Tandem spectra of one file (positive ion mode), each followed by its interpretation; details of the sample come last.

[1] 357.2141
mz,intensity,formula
86.097,100,C5H12N+
129.103,57,C6H13N2O+
70.066,55,C4H8N+
84.081,51,C5H10N+
116.071,51,C5H10NO2+
72.082,47,C4H10N+
110.072,31,C5H8N3+
157.134,19,C8H17N2O+
84.045,18,C4H6NO+
173.129,17,C8H17N2O2+
156.077,14,C6H10N3O2+
88.040,12,C3H6NO2+
102.056,12,C4H8NO2+
217.082,10,C8H13N2O5+
215.139,9,C10H19N2O3+
257.125,8,C10H17N4O4+
239.114,8,C10H15N4O3+
136.076,7,C8H10NO+
181.062,7,C8H9N2O3+
74.061,7,C3H8NO+
120.081,7,C8H10N+
130.087,6,C6H12NO2+
147.113,6,C6H15N2O2+
237.135,5,C11H17N4O2+
60.045,5,C2H6NO+
186.124,5,C8H16N3O2+
197.129,5,C10H17N2O2+
201.124,5,C9H17N2O3+
Result: Ion C16H29N4O5+, likely [M+H]+ of C16H28N4O5; structure open. Confidence 0.94. Observed at 8.0 min.

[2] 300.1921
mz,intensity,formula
86.097,100,C5H12N+
129.103,81,C6H13N2O+
70.066,52,C4H8N+
84.081,39,C5H10N+
116.071,25,C5H10NO2+
197.129,24,C10H17N2O2+
72.082,23,C4H10N+
84.045,15,C4H6NO+
129.066,9,C5H9N2O2+
69.071,9,C5H9+
244.166,9,C11H22N3O3+ (C3H4O lost)
110.072,9,C5H8N3+
229.155,8,C11H21N2O3+ (C3H5NO lost)
147.113,5,C6H15N2O2+
120.081,5,C8H10N+
242.187,5,C12H24N3O2+ (C2H2O2 lost)
132.102,5,C6H14NO2+
130.087,5,C6H12NO2+
201.124,5,C9H17N2O3+ (C5H9NO lost)
215.139,5,C10H19N2O3+ (C4H7NO lost)
156.077,4,C6H10N3O2+
102.056,4,C4H8NO2+
Result: Ion C14H26N3O4+, likely [M+H]+ of C14H25N3O4; structure open. Confidence 0.98. Observed at 8.2 min.

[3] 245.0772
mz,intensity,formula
125.035,100,C5H5N2O2+
191.046,92,C9H7N2O3+ (3 H2O lost)
209.056,60,C9H9N2O4+ (2 H2O lost)
115.039,58,
155.045,58,C6H7N2O3+ (C3H6O3 lost)
179.045,38,C8H7N2O3+ (CH6O3 lost)
116.071,35,
167.045,32,C7H7N2O3+ (C2H6O3 lost)
227.103,25,
227.939,22,
163.051,21,C8H7N2O2+ (CH6O4 lost)
214.941,17,
57.071,16,
87.045,16,
202.976,15,
148.040,13,C8H6NO2+ (CH7NO4 lost)
84.045,12,C4H6NO+
166.050,11,C8H8NO3+ (CH5NO3 lost)
184.965,10,
188.926,10,
71.086,10,
196.931,9,
139.050,9,C6H7N2O2+
120.045,9,C7H6NO+
100.040,7,C4H6NO2+
164.985,7,
151.051,6,C7H7N2O2+ (C2H6O4 lost)
181.098,6,
Result: Formula C9H12N2O6, ion [M+H]+. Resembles Pseudouridine (OCC1OC(c2cnc(O)nc2O)C(O)C1O) but not peak for peak; possibly an isomer. Compound class: Nucleosides, nucleotides, and analogues > Nucleoside and nucleotide analogues. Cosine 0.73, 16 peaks. Observed at 1.9 min.

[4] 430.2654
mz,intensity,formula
86.097,100,C5H12N+
199.181,32,C11H23N2O+
70.066,24,C4H8N+
72.082,17,C4H10N+
129.103,16,C6H13N2O+
227.176,10,C12H23N2O2+
84.082,10,C5H10N+
114.067,7,C4H8N3O+
183.150,7,C10H19N2O+
201.124,7,C9H17N2O3+
204.098,7,C7H14N3O4+
116.071,7,C5H10NO2+
300.051,7,
211.145,7,C11H19N2O2+
90.056,6,C3H8NO2+
115.051,5,C4H7N2O2+
183.113,5,C9H15N2O2+
147.077,5,C5H11N2O3+
229.119,4,C10H17N2O4+
157.098,4,C7H13N2O2+
Result: Ion C19H36N5O6+, likely [M+H]+ of C19H35N5O6; structure open. Likely class: Polypeptides. Confidence 0.94. Observed at 8.5 min.

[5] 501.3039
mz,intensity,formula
86.097,100,C5H12N+
72.082,71,C4H10N+
186.124,63,C8H16N3O2+
214.119,52,C9H16N3O3+
70.066,52,C4H8N+
327.203,43,C15H27N4O4+
185.165,42,C10H21N2O+
213.160,37,C11H21N2O2+
129.103,25,C6H13N2O+
87.056,23,C3H7N2O+
273.120,20,C10H17N4O5+
84.081,19,C5H10N+
116.071,19,C5H10NO2+
316.187,17,C14H26N3O5+
169.097,14,C8H13N2O2+
187.108,12,C8H15N2O3+
185.093,12,C8H13N2O3+
110.072,10,C5H8N3+
200.140,10,C9H18N3O2+
74.061,9,C3H8NO+
84.045,9,C4H6NO+
255.111,9,C10H15N4O4+
155.082,9,C7H11N2O2+
147.113,8,C6H15N2O2+
136.076,8,C8H10NO+
127.087,8,C6H11N2O+
130.087,7,C6H12NO2+
102.056,7,C4H8NO2+
Result: Ion C22H41N6O7+, likely [M+H]+ of C22H40N6O7; structure open. Likely class: Polypeptides. Confidence 0.90. Observed at 8.3 min.

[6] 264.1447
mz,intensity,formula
200.129,100,C10H18NO3+ (CH2O2 + H2O lost)
228.123,57,C11H18NO4+ (2 H2O lost)
246.134,47,C11H20NO5+ (H2O lost)
218.139,22,C10H20NO4+ (CH2O2 lost)
122.072,19,
86.097,17,C5H12N+
182.118,17,C10H16NO2+ (CH6O4 lost)
131.058,7,
164.108,5,C10H14NO+
144.048,5,
210.113,4,C11H16NO3+ (3 H2O lost)
Result: Ion C11H22NO6+, likely [M+H]+ of C11H21NO6; structure open. Likely class: Carboxylic acids and derivatives. Confidence 0.97. Observed at 5.1 min.
Possible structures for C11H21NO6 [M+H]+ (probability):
- CC(C)CC(NCC(=O)C(O)C(O)CO)C(=O)O (0.11)
- CC(C)CC(NCC1(O)OCC(O)C1O)C(=O)O (in silico) (0.06)
- not listed (0.83)

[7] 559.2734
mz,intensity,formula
217.118,100,C9H17N2O4+
70.066,64,C4H8N+
86.097,49,C5H12N+
230.077,44,
202.083,16,C7H12N3O4+
343.162,12,
284.125,11,C12H18N3O5+
184.072,8,C7H10N3O3+
326.135,7,
308.125,6,C14H18N3O5+
199.108,5,C9H15N2O3+
185.056,4,C7H9N2O4+
Result: Ion C23H39N6O10+, likely [M+H]+ of C23H38N6O10; structure open. Likely class: Polypeptides. Confidence 0.99. Observed at 8.3 min.

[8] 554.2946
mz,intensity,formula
169.097,100,C8H13N2O2+
283.141,89,
422.204,71,C19H28N5O6+
394.209,54,C18H28N5O5+
115.087,47,C5H11N2O+
340.162,40,C14H22N5O5+
186.124,37,C8H16N3O2+
226.119,36,C10H16N3O3+
230.114,34,C9H16N3O4+
439.231,31,C19H31N6O6+
297.192,29,C13H29O7+
254.150,28,C12H20N3O3+
398.204,28,C17H28N5O6+
141.102,23,C7H13N2O+
411.236,22,C18H31N6O5+
213.087,19,C9H13N2O4+
195.077,18,C9H11N2O3+
351.167,18,C16H23N4O5+
212.103,18,C9H14N3O3+
325.188,18,
126.055,18,C6H8NO2+
116.071,16,C5H10NO2+
155.082,15,C7H11N2O2+
295.141,10,
325.151,9,
196.061,9,C9H10NO4+
84.045,9,C4H6NO+
213.123,9,
Result: Ion C24H40N7O8+, likely [M+H]+ of C24H39N7O8; structure open. Likely class: Polypeptides. Confidence 0.99. Observed at 7.6 min.

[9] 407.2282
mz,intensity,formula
70.066,100,C4H8N+
72.082,87,C4H10N+
129.103,55,C6H13N2O+
86.097,47,C5H12N+
84.081,37,C5H10N+
84.045,25,C4H6NO+
186.124,20,C8H16N3O2+
116.071,20,C5H10NO2+
110.072,20,C5H8N3+
201.124,18,C9H17N2O3+
358.172,12,
102.056,11,C4H8NO2+
388.231,11,
147.113,10,C6H15N2O2+
118.087,10,C5H12NO2+
183.113,10,C9H15N2O2+
87.056,9,C3H7N2O+
88.040,9,C3H6NO2+
143.118,9,C7H15N2O+
74.061,8,C3H8NO+
101.072,8,C4H9N2O+
130.087,8,C6H12NO2+
127.087,8,C6H11N2O+
113.071,7,C5H9N2O+
185.092,6,C8H13N2O3+
289.162,6,
141.102,6,C7H13N2O+
136.076,6,C8H10NO+
Result: Ion C20H31N4O5+, likely [M+H]+ of C20H30N4O5; structure open. Confidence 0.91. Observed at 7.2 min.
Possible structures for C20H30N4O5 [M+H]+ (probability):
- O=C(O)C1CCCN1C(=O)C1CCCN1C(=O)C1CCCN1C(=O)C1CCCN1 (in silico) (0.22)
- not listed (0.78)

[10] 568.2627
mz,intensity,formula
136.076,100,C8H10NO+
72.082,36,C4H10N+
187.072,18,C7H11N2O4+
235.144,9,C13H19N2O2+
304.130,9,C15H18N3O4+
110.072,7,C5H8N3+
350.135,7,C16H20N3O6+
296.151,7,
169.061,6,C7H9N2O3+
324.146,5,C16H22NO6+
70.066,4,C4H8N+
86.097,4,C5H12N+
Result: Ion C25H38N5O10+, likely [M+H]+ of C25H37N5O10; structure open. Confidence 0.91. Observed at 8.1 min.
Possible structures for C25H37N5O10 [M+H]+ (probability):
- CC(C)C(NC(=O)C(Cc1ccc(O)cc1)NC(=O)CNC(=O)C(N)CCC(=O)O)C(=O)NC(C(=O)O)C(C)O (in silico) (0.13)
- not listed (0.87)

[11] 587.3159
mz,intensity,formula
171.113,100,C8H15N2O2+
143.118,89,C7H15N2O+
186.088,70,C7H12N3O3+
232.129,58,C9H18N3O4+
86.097,44,C5H12N+
245.161,43,C10H21N4O3+
215.103,26,
436.184,25,
301.115,24,C11H17N4O6+
283.104,23,
408.188,23,
228.135,20,C10H18N3O3+
342.178,19,
101.071,19,C4H9N2O+
300.131,18,
129.103,16,C6H13N2O+
243.109,15,
400.183,15,
169.061,14,C7H9N2O3+
382.172,13,
84.045,13,C4H6NO+
284.088,12,C11H14N3O6+
351.167,12,
84.081,11,C5H10N+
344.164,11,
223.108,11,C11H15N2O3+
280.130,11,C13H18N3O4+
356.193,11,
Result: Ion C24H43N8O9+, likely [M+H]+ of C24H42N8O9; structure open. Confidence 0.92. Observed at 8.4 min.

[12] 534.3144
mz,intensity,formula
187.144,100,C9H19N2O2+
215.139,78,C10H19N2O3+
201.124,32,C9H17N2O3+
72.082,28,C4H10N+
173.129,18,C8H17N2O2+
86.097,16,C5H12N+
221.114,13,C8H17N2O5+
129.103,12,C6H13N2O+
70.066,12,C4H8N+
120.081,12,C8H10N+
185.093,11,C8H13N2O3+
284.161,10,C13H22N3O4+
74.061,10,C3H8NO+
84.081,10,C5H10N+
203.103,9,C8H15N2O4+
116.071,6,C5H10NO2+
101.071,6,C4H9N2O+
120.066,6,C4H10NO3+
159.077,6,C6H11N2O3+
110.072,6,C5H8N3+
314.208,5,C15H28N3O4+
302.172,4,C13H24N3O5+
84.045,4,C4H6NO+
Result: Ion C23H44N5O9+, likely [M+H]+ of C23H43N5O9; structure open. Likely class: Carboxylic acids and derivatives. Confidence 0.98. Observed at 8.2 min.

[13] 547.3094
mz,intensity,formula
240.134,100,C11H18N3O3+
173.092,72,C7H13N2O3+
311.172,69,
283.177,65,
258.145,65,C11H20N3O4+
219.134,65,C9H19N2O4+
412.220,45,C18H30N5O6+
313.151,44,
272.161,42,C12H22N3O4+
185.056,38,C7H9N2O4+
212.103,38,C9H14N3O3+
394.209,35,C17H32NO9+
201.124,33,C9H17N2O3+
373.209,32,C16H29N4O6+
129.103,30,C6H13N2O+
430.230,27,C18H32N5O7+
157.097,27,C7H13N2O2+
84.081,25,C5H10N+
145.097,23,C6H13N2O2+
203.067,21,C7H11N2O5+
147.113,21,C6H15N2O2+
159.077,21,C6H11N2O3+
231.062,21,C8H11N2O6+
155.082,21,C7H11N2O2+
329.183,18,
529.300,18,C23H41N6O8+ (H2O lost)
274.140,18,C11H20N3O5+
183.113,17,C9H15N2O2+
Result: Ion C23H43N6O9+, likely [M+H]+ of C23H42N6O9; structure open. Likely class: Carboxylic acids and derivatives. Confidence 0.99. Observed at 7.9 min.

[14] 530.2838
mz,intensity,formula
187.108,100,C8H15N2O3+
86.097,52,C5H12N+
243.134,25,C11H19N2O4+
288.156,20,C12H22N3O5+
199.108,13,C9H15N2O3+
215.139,12,C10H19N2O3+
227.103,10,C10H15N2O4+
201.124,9,C9H17N2O3+
84.045,8,C4H6NO+
129.103,8,C6H13N2O+
110.072,8,C5H8N3+
84.081,7,C5H10N+
270.145,7,C12H20N3O4+
181.097,7,C9H13N2O2+
153.102,6,C8H13N2O+
171.113,5,C8H15N2O2+
371.179,5,C12H27N4O9+
116.071,4,C5H10NO2+
102.056,4,C4H8NO2+
189.124,4,C8H17N2O3+
87.100,4,
308.154,4,
Result: Ion C23H40N5O9+, likely [M+H]+ of C23H39N5O9; structure open. Confidence 0.98. Observed at 8.0 min.

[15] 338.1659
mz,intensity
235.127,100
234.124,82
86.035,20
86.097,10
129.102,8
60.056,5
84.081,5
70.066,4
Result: Unknown. Observed at 8.2 min.

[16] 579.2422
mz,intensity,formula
203.103,100,C8H15N2O4+
245.092,43,C13H13N2O3+
110.072,42,C5H8N3+
262.119,36,
234.124,29,
185.092,17,C8H13N2O3+
213.087,14,C9H13N2O4+
120.081,14,C8H10N+
377.146,12,
360.119,10,
318.107,9,
279.146,8,
129.102,8,C6H13N2O+
300.120,8,C12H18N3O6+
318.133,7,
342.109,7,
441.235,7,
217.098,7,C12H13N2O2+
343.093,6,
87.056,5,C3H7N2O+
438.272,5,
132.066,5,C5H10NO3+
88.040,4,C3H6NO2+
84.081,4,C5H10N+
359.135,4,
Result: Ion C25H35N6O10+, likely [M+H]+ of C25H34N6O10; structure open. Likely class: Polypeptides. Confidence 0.99. Observed at 8.2 min.

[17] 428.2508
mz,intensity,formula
155.082,100,C7H11N2O2+
215.139,99,C10H19N2O3+
272.161,89,C12H22N3O4+
70.066,77,C4H8N+
127.087,45,C6H11N2O+
72.082,39,C4H10N+
129.103,39,C6H13N2O+
86.097,36,C5H12N+
410.241,23,C19H32N5O5+ (H2O lost)
214.119,21,C9H16N3O3+
116.071,18,C5H10NO2+
84.081,14,C5H10N+
186.124,13,C8H16N3O2+
211.145,12,C11H19N2O2+
157.098,12,C7H13N2O2+
254.150,10,C12H20N3O3+
226.155,10,C11H20N3O2+
183.150,9,C10H19N2O+
110.072,9,C5H8N3+
120.081,8,C8H10N+
84.045,8,C4H6NO+
353.194,8,
213.124,7,C10H17N2O3+
255.133,6,
102.056,5,C4H8NO2+
197.129,5,C10H17N2O2+
136.076,5,C8H10NO+
74.061,5,C3H8NO+
Result: Ion C19H34N5O6+, likely [M+H]+ of C19H33N5O6; structure open. Likely class: Polypeptides. Confidence 0.99. Observed at 8.5 min.
Possible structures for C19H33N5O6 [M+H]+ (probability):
- CC(C)C(NC(=O)C1CCCN1C(=O)CNC(=O)C(NC(=O)CN)C(C)C)C(=O)O (in silico) (0.19)
- not listed (0.81)

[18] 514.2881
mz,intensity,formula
187.108,100,C8H15N2O3+
86.097,42,C5H12N+
302.135,27,C12H20N3O6+
185.165,19,C10H21N2O+
213.087,19,C9H13N2O4+
185.092,18,C8H13N2O3+
72.082,13,C4H10N+
129.103,12,C6H13N2O+
84.081,9,C5H10N+
213.160,8,C11H21N2O2+
116.071,7,C5H10NO2+
84.045,6,C4H6NO+
328.188,6,C15H26N3O5+
284.125,6,C12H18N3O5+
110.072,5,C5H8N3+
229.155,4,
267.098,4,C12H15N2O5+
Result: Ion C23H40N5O8+, likely [M+H]+ of C23H39N5O8; structure open. Likely class: Polypeptides. Confidence 0.97. Observed at 8.2 min.

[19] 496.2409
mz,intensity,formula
86.097,100,C5H12N+
182.081,92,C9H12NO3+
171.113,47,C8H15N2O2+
251.103,43,C12H15N2O4+
269.114,41,C12H17N2O5+
136.076,29,C8H10NO+
365.146,28,C16H21N4O6+
228.135,28,C10H18N3O3+
202.083,27,C7H12N3O4+
145.061,21,C5H9N2O3+
308.125,20,C14H18N3O5+
297.156,17,
315.167,12,C13H23N4O5+
165.055,11,C9H9O3+
287.172,10,C12H23N4O4+
72.082,9,C4H10N+
223.108,9,C11H15N2O3+
174.088,9,C6H12N3O3+
327.121,9,C14H19N2O7+
70.066,8,C4H8N+
129.103,8,C6H13N2O+
84.081,8,C5H10N+
117.066,8,C4H9N2O2+
270.145,8,C12H20N3O4+
143.118,7,C7H15N2O+
195.113,7,C10H15N2O2+
319.141,6,
110.072,6,C5H8N3+
Result: Ion C22H34N5O8+, likely [M+H]+ of C22H33N5O8; structure open. Likely class: Polypeptides. Confidence 0.99. Observed at 8.0 min.
Possible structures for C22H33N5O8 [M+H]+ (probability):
- CCC(C)C(N)C(=O)NCC(=O)NCC(=O)NC(CO)C(=O)NC(Cc1ccc(O)cc1)C(=O)O (in silico) (0.11)
- not listed (0.89)

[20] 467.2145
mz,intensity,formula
86.097,100,C5H12N+
182.081,50,C9H12NO3+
297.109,17,C13H17N2O6+
286.140,16,C12H20N3O5+
136.076,15,C8H10NO+
171.113,13,C8H15N2O2+
251.103,11,C12H15N2O4+
70.066,10,C4H8N+
129.103,9,C6H13N2O+
72.082,8,C4H10N+
84.081,7,C5H10N+
173.056,7,C6H9N2O4+
165.055,6,C9H9O3+
262.072,6,C13H12NO5+
279.098,6,C13H15N2O5+
143.118,5,C7H15N2O+
Result: Ion C21H31N4O8+, likely [M+H]+ of C21H30N4O8; structure open. Likely class: Polypeptides. Confidence 0.99. Observed at 8.3 min.
Possible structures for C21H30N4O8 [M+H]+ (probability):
- CCC(C)C(N)C(=O)NCC(=O)NC(CC(=O)O)C(=O)NC(Cc1ccc(O)cc1)C(=O)O (in silico) (0.17)
- not listed (0.83)

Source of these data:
Source: Mus musculus
MS platform: Q-Exactive
Study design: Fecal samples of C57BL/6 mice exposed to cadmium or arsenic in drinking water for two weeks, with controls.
Time: 2 weeks exposure
Material: feces
Method: nanoLC Q-Exactive positive DDA
Strain: C57BL/6
Medium: drinking water
Dataset: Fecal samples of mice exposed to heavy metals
